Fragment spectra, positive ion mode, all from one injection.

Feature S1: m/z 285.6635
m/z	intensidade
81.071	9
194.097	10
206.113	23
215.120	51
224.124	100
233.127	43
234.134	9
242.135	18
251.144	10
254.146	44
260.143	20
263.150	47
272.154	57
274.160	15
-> Not annotated. Retention 315 s.

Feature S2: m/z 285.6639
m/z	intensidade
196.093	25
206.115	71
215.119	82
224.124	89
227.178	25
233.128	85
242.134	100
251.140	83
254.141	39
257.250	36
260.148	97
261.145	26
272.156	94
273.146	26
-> No confident match or formula. Retention 299 s.

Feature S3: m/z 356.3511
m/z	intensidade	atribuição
135.069	1
175.108	1
184.203	1
200.201	6	C12H26NO+ (loss of C10H20O)
202.216	5	C12H28NO+ (loss of C10H18O)
233.152	1
235.275	1
247.170	1
356.350	100	C22H46NO2+ precursor
-> Composition C22H46NO2+; not identified further. Retention 277 s.

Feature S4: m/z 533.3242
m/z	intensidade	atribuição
86.097	24	C5H12N+
126.020	22	C2H8NO3S+
227.141	15	C16H19O+
229.162	14	C13H25OS+
285.179	13	C14H25N2O4+
317.206	17	C15H29N2O5+
462.272	100
463.267	29	C23H43O7S+ (loss of C3H6N2)
467.160	14
480.278	33	C26H42NO5S+ (loss of 2 H2O + NH3)
498.285	28	C26H44NO6S+ (loss of H2O + NH3)
516.301	45	C26H46NO7S+ (loss of NH3)
518.311	13
533.319	15	C26H49N2O7S+ precursor
-> [M+NH4]+ of C26H45NO7S: Taurocholic acid, CC(CCC(=O)NCCS(=O)(=O)O)C1CCC2C3C(O)CC4CC(O)CCC4(C)C3CC(O)C12C, or an isomer much like it. Retention 278 s.
Chance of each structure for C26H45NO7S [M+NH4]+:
- Taurocholic acid, CC(CCC(=O)NCCS(=O)(=O)O)C1CCC2C3C(O)CC4CC(O)CCC4(C)C3CC(O)C12C, p=46%
- CC(CCC(=O)NCCS(=O)(=O)O)C1CCC2C3(O)CCC4CC(O)CCC4(C)C3CC(O)C12C, p=22%
- CC(CCC(=O)NCCS(=O)(=O)O)C1CCC2C3CC(O)C4CC(O)CCC4(C)C3CC(O)C12C, p=6%
- CC1CC(O)CC2CC(O)C3C(CC(O)C4(C)C(C(C)CCC(=O)NCCS(=O)(=O)O)CCC34)C12, p=4%
- taurohyocholic acid, CC(CCC(=O)NCCS(=O)(=O)O)C1CCC2C3C(O)C(O)C4CC(O)CCC4(C)C3CCC12C, p=3%
- other, p=19%

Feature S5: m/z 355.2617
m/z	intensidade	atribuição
81.069	9	C6H9+
95.086	10	C7H11+
105.070	9	C8H9+
147.117	12	C11H15+
159.115	11	C12H15+ (loss of C12H20O2)
173.132	8	C13H17+ (loss of C11H18O2)
181.121	9	C11H17O2+ (loss of C13H18)
185.132	16	C14H17+ (loss of C10H18O2)
199.149	15	C15H19+ (loss of C9H16O2)
213.161	9	C16H21+ (loss of C8H14O2)
215.180	12	C16H23+ (loss of C8H12O2)
313.216	8	C21H29O2+ (loss of C3H6)
337.253	10	C24H33O+ (loss of H2O)
355.261	100	C24H35O2+ precursor
-> Tentative composition C24H35O2+. Retention 317 s.

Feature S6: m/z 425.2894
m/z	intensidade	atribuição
157.102	15
168.136	14
173.133	12	C13H17+
183.115	13	C14H15+
211.149	17
255.097	13
343.261	15	C23H35O2+ (loss of CH6O4)
353.245	51	C24H33O2+ (loss of H8O4)
355.264	24
371.258	100	C24H35O3+ (loss of 3 H2O)
372.257	18
373.275	29
389.270	50	C24H37O4+ (loss of 2 H2O)
423.236	17
-> C24H41O6+; most likely C24H40O6 as [M+H]+. No structure assigned. Retention 282 s.
Chance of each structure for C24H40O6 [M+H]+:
- CC(CCC(=O)O)C1CCC2C3C(O)C(O)C4CC(O)CCC4(C)C3CC(O)C12C, p=17%
- CC(CCC(=O)O)C1CCC2C3C(O)C(O)C4CC(O)C(O)CC4(C)C3CCC12C, p=7%
- CC(CCC(=O)OO)C1CCC2C3C(O)CC4CC(O)CCC4(C)C3CC(O)C12C, p=5%
- 2b-Hydroxycholate, CC(CCC(=O)O)C1CCC2C3C(O)CC4CC(O)C(O)CC4(C)C3CC(O)C12C, p=4%
- other, p=67%

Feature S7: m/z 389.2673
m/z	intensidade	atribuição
81.072	11
145.102	12
159.115	15	C12H15+
215.164	19	C12H23O3+ (loss of C12H14O)
259.166	14	C17H23O2+ (loss of C7H14O2)
335.234	13	C24H31O+ (loss of 3 H2O)
353.246	72	C24H33O2+ (loss of 2 H2O)
354.252	14
355.259	45
356.267	16
371.256	100	C24H35O3+ (loss of H2O)
372.262	17
373.277	45
389.268	98
-> Composition C24H37O4+; not identified further. Retention 285 s.

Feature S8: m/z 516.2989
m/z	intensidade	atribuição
126.022	46	C2H8NO3S+
159.117	11
161.132	6
173.130	7
241.161	6
319.245	10
337.252	26
355.264	10
462.267	38	C26H40NO4S+ (loss of 3 H2O)
463.277	8
480.275	100	C26H42NO5S+ (loss of 2 H2O)
481.274	24
482.268	8
498.292	14
-> Tentative: taurohyocholic acid (C26H45NO7S, [M+H]+), C(CS(=O)(=O)O)NC(=O)CCC(C)C1CCC2C3C(O)C(O)C4CC(O)CCC4(C)C3CCC12C, or a close isomer. Alternative with the same formula: Taurocholic acid (CC(CCC(=O)NCCS(=O)(=O)O)C1CCC2C3C(O)CC4CC(O)CCC4(C)C3CC(O)C12C). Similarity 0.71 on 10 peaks. Retention 245 s.

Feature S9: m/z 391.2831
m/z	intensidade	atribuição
119.087	16
157.099	15	C12H13+
159.117	15	C12H15+
161.132	24	C12H17+
185.130	15	C14H17+
353.245	64
354.251	16
355.259	99	C24H35O2+ (loss of 2 H2O)
356.268	32
371.259	61
372.263	20
373.270	100	C24H37O3+ (loss of H2O)
374.270	35
389.266	75
-> Composition C24H39O4+; not identified further. Retention 283 s.

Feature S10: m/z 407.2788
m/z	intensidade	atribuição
143.084	18	C11H11+
147.116	14	C11H15+
199.147	14	C15H19+
213.163	22	C16H21+ (loss of C8H18O5)
243.135	22
245.150	21	C16H21O2+ (loss of C8H18O3)
307.244	30
335.233	49	C24H31O+ (loss of H8O4)
353.245	100	C24H33O2+ (loss of 3 H2O)
371.257	55	C24H35O3+ (loss of 2 H2O)
372.259	14
389.266	61	C24H37O4+ (loss of H2O)
390.267	15
407.277	33	C24H39O5+ precursor
-> Formula C24H38O5, ion [M+H]+. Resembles 3-alpha-7-beta-12-keto (CC(CCC(=O)O)C1CCC2C3C(O)CC4CC(O)CCC4(C)C3CC(=O)C12C) but not peak for peak; possibly an isomer. Retention 310 s.

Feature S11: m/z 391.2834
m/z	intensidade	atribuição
119.084	6	C9H11+
133.100	6	C10H13+
135.117	8	C10H15+
147.116	9	C11H15+
159.116	17	C12H15+
161.131	9	C12H17+
173.131	10	C13H17+
193.120	6	C12H17O2+ (loss of C12H22O2)
337.251	24	C24H33O+ (loss of 3 H2O)
355.262	100	C24H35O2+ (loss of 2 H2O)
356.266	24
373.274	63	C24H37O3+ (loss of H2O)
374.274	13
391.284	6	C24H39O4+ precursor
-> Composition C24H39O4+; not identified further. Retention 303 s.

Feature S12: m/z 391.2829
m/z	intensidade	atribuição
133.101	12	C10H13+
147.116	8	C11H15+
159.116	12	C12H15+
161.130	9
185.134	9
213.159	11
309.259	8	C23H33+ (loss of CH6O4)
353.249	7
355.263	100	C24H35O2+ (loss of 2 H2O)
356.263	28
371.261	8
373.271	55	C24H37O3+ (loss of H2O)
374.277	16
391.279	13	C24H39O4+ precursor
-> Composition C24H39O4+; not identified further. Retention 289 s.

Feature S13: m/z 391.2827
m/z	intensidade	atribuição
81.071	16	C6H9+
121.102	13
131.084	12	C10H11+
133.101	15	C10H13+
145.100	13	C11H13+
199.148	14	C15H19+ (loss of C9H20O4)
353.248	30
355.262	100	C24H35O2+ (loss of 2 H2O)
356.268	26
357.270	10
371.260	85
373.271	54	C24H37O3+ (loss of H2O)
374.277	23
389.267	62
-> Composition C24H39O4+; not identified further. Retention 284 s.

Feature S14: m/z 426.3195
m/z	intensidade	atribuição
109.101	4
161.131	4	C12H17+
171.118	4
183.120	5
213.161	8	C16H21+
324.261	7
353.243	8
355.262	100	C24H35O2+ (loss of H9NO3)
356.264	22
371.254	11
373.273	86	C24H37O3+ (loss of 2 H2O + NH3)
374.273	20
424.315	5
426.317	51	C24H44NO5+ precursor
-> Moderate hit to cholic acid, CC(CCC(=O)O)C1CCC2C3C(O)CC4CC(O)CCC4(C)C3CC(O)C12C; C24H40O5 as [M+NH4]+. The formula is firmer than the structure. Retention 319 s.

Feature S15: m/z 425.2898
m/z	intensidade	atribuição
159.117	8	C12H15+
317.220	8
335.238	15	C24H31O+ (loss of H10O5)
351.235	8
353.246	73	C24H33O2+ (loss of H8O4)
369.242	8
371.256	100	C24H35O3+ (loss of 3 H2O)
372.260	11
387.273	7	C21H39O6+ (loss of C3H2)
389.266	59	C24H37O4+ (loss of 2 H2O)
390.272	14
405.260	8
407.277	17	C24H39O5+ (loss of H2O)
423.223	7
-> C24H41O6+; most likely C24H40O6 as [M+H]+. No structure assigned. Class: Steroids and steroid derivatives. Retention 279 s.

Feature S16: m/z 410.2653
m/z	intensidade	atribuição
116.070	14	C5H10NO2+
168.137	18	C10H18NO+
196.131	100	C11H18NO2+
197.132	8
267.205	10	C15H27N2O2+ (loss of C6H9NO3)
293.210	10	C18H29O3+ (loss of C3H7N3O2)
295.199	92	C16H27N2O3+ (loss of C5H9NO2)
296.203	7
354.246	7
372.259	7
390.273	8
408.238	8
408.291	6
410.265	18	C21H36N3O5+ precursor
-> C21H36N3O5+; most likely C21H35N3O5 as [M+H]+. No structure assigned. Class: Carboxylic acids and derivatives. Retention 261 s.

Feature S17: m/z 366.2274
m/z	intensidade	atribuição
169.099	20	C13H13+ (loss of C7H19NO5)
171.105	15
197.135	16
211.109	42
267.173	82	C19H23O+ (loss of CH9NO4)
268.175	38
285.189	32
313.176	75	C20H25O3+ (loss of 2 H2O + NH3)
314.181	24
325.145	23
331.192	100	C20H27O4+ (loss of H2O + NH3)
332.193	26
347.223	17
349.213	27
-> Composition C20H32NO5+; not identified further. Retention 242 s.

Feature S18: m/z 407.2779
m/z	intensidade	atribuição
131.083	24
145.100	23	C11H13+
209.132	23	C16H17+ (loss of C8H22O5)
211.150	31
270.194	20
335.237	38	C24H31O+ (loss of H8O4)
353.247	72	C24H33O2+ (loss of 3 H2O)
369.239	22
371.260	100	C24H35O3+ (loss of 2 H2O)
372.258	35
387.254	35
389.270	49	C24H37O4+ (loss of H2O)
405.269	24
407.276	31
-> Composition C24H39O5+; not identified further. Retention 254 s.

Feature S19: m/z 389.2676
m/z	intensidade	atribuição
95.084	8	C7H11+
109.101	9	C8H13+
157.101	9	C12H13+
159.116	14	C12H15+
175.111	9	C12H15O+
317.224	9	C24H29+ (loss of H8O4)
335.236	33	C24H31O+ (loss of 3 H2O)
353.247	100	C24H33O2+ (loss of 2 H2O)
354.250	20
355.261	46
371.257	68	C24H35O3+ (loss of H2O)
372.262	25
373.273	45
389.269	79	C24H37O4+ precursor
-> Composition C24H37O4+; not identified further. Retention 310 s.

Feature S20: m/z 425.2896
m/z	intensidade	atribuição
110.074	8
131.083	11
173.133	8	C13H17+
175.109	9
177.123	8
229.149	17
353.244	40	C24H33O2+ (loss of H8O4)
355.252	9
371.255	100	C24H35O3+ (loss of 3 H2O)
372.257	14
387.252	11
389.268	31	C24H37O4+ (loss of 2 H2O)
390.269	8
391.265	9
-> Composition C24H41O6+; not identified further. Retention 275 s.

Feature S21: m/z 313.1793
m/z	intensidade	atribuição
167.084	12	C13H11+ (loss of C7H14O3)
183.113	10
187.111	11	C13H15O+ (loss of C7H10O2)
195.116	8	C15H15+ (loss of C5H10O3)
211.108	45
239.145	8
247.243	9
249.161	11	C19H21+ (loss of CH2O2 + H2O)
265.252	9
267.173	100	C19H23O+ (loss of CH2O2)
268.179	29
295.166	10	C20H23O2+ (loss of H2O)
311.299	10
313.176	35	C20H25O3+ precursor
-> Composition C20H25O3+; not identified further. Retention 241 s.

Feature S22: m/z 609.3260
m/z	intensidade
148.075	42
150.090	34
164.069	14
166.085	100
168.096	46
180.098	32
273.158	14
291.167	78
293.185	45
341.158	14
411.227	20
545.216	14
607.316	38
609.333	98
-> Unassigned. Retention 298 s.

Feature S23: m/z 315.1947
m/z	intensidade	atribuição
129.071	13
165.067	14
169.104	12
181.100	13	C14H13+ (loss of C6H14O3)
195.118	28
209.134	13
236.156	15
251.178	53	C19H23+ (loss of CH2O2 + H2O)
253.192	14	C19H25+ (loss of CH2O3)
255.171	14
269.189	100	C19H25O+ (loss of CH2O2)
270.192	44
298.188	13
315.195	76	C20H27O3+ precursor
-> Composition C20H27O3+; not identified further. Retention 306 s.

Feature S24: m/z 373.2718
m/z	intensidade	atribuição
133.102	28	C10H13+
143.081	16
145.099	19	C11H13+
157.102	20
159.115	26	C12H15+
197.128	18
253.196	16
317.218	18
337.246	19
353.242	20
355.261	100	C24H35O2+ (loss of H2O)
356.267	35
371.257	75
373.272	66	C24H37O3+ precursor
-> Composition C24H37O3+; not identified further. Retention 267 s.

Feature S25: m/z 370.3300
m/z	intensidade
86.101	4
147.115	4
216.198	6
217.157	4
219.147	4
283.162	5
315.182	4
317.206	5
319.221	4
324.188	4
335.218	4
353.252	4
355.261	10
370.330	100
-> No annotation. Retention 239 s.

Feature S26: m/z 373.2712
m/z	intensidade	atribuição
131.086	6	C10H11+
133.101	7	C10H13+
145.100	10	C11H13+
159.114	14
171.117	9	C13H15+
209.143	6
213.162	17	C16H21+ (loss of C8H16O3)
231.170	8
259.165	6
353.245	12
355.264	100	C24H35O2+ (loss of H2O)
356.266	27
371.256	11
373.272	62	C24H37O3+ precursor
-> Tentative composition C24H37O3+. Class: Steroids and steroid derivatives. Retention 264 s.

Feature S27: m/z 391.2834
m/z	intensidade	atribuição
133.103	12
145.099	18	C11H13+
147.118	21
159.117	13	C12H15+
185.131	10	C14H17+
213.156	10
337.251	17	C24H33O+ (loss of 3 H2O)
353.245	18
355.263	100	C24H35O2+ (loss of 2 H2O)
356.264	27
371.256	32
373.273	45	C24H37O3+ (loss of H2O)
374.274	21
389.269	22
-> Composition C24H39O4+; not identified further. Retention 281 s.

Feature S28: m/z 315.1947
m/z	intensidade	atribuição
137.133	15	C10H17+ (loss of C10H10O3)
165.073	16
175.112	23	C12H15O+ (loss of C8H12O2)
181.097	15
195.115	49	C15H15+ (loss of C5H12O3)
196.120	22
221.124	19
251.176	60	C19H23+ (loss of CH2O2 + H2O)
252.179	27
269.187	100	C19H25O+ (loss of CH2O2)
270.190	30
279.233	22
297.184	25	C20H25O2+ (loss of H2O)
315.193	58	C20H27O3+ precursor
-> Composition C20H27O3+; not identified further. Retention 307 s.

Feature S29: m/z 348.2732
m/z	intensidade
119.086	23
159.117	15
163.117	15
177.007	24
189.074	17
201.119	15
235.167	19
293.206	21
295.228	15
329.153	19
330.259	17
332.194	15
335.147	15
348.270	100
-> Not annotated. Retention 275 s.

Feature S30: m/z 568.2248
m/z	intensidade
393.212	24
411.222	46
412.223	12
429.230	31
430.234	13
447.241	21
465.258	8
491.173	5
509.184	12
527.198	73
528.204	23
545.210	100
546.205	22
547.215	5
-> Not annotated. Retention 290 s.

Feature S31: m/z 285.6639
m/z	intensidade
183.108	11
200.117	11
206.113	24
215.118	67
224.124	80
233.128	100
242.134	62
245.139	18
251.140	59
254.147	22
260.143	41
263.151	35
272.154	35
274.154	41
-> Not annotated. Retention 303 s.

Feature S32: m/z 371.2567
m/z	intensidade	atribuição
95.087	19
145.098	14
173.133	11	C13H17+ (loss of C11H18O3)
185.131	11	C14H17+ (loss of C10H18O3)
211.147	21	C16H19+ (loss of C8H16O3)
239.176	11	C18H23+ (loss of C6H12O3)
252.188	11
270.197	14
335.235	24	C24H31O+ (loss of 2 H2O)
353.246	77	C24H33O2+ (loss of H2O)
354.248	26
355.265	41
369.247	13
371.256	100	C24H35O3+ precursor
-> Composition C24H35O3+; not identified further. Retention 269 s.

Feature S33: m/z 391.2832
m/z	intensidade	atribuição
145.100	16	C11H13+
159.116	15	C12H15+
207.135	8	C13H19O2+ (loss of C11H20O2)
213.163	8	C16H21+ (loss of C8H18O4)
247.169	9	C16H23O2+ (loss of C8H16O2)
337.251	8	C24H33O+ (loss of 3 H2O)
353.249	7
355.262	100	C24H35O2+ (loss of 2 H2O)
356.266	23
371.258	13
373.272	53	C24H37O3+ (loss of H2O)
374.275	25
389.266	8
391.281	11	C24H39O4+ precursor
-> Composition C24H39O4+; not identified further. Retention 292 s.

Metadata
Source: Mus musculus
Mass spectrometer: maXis
Study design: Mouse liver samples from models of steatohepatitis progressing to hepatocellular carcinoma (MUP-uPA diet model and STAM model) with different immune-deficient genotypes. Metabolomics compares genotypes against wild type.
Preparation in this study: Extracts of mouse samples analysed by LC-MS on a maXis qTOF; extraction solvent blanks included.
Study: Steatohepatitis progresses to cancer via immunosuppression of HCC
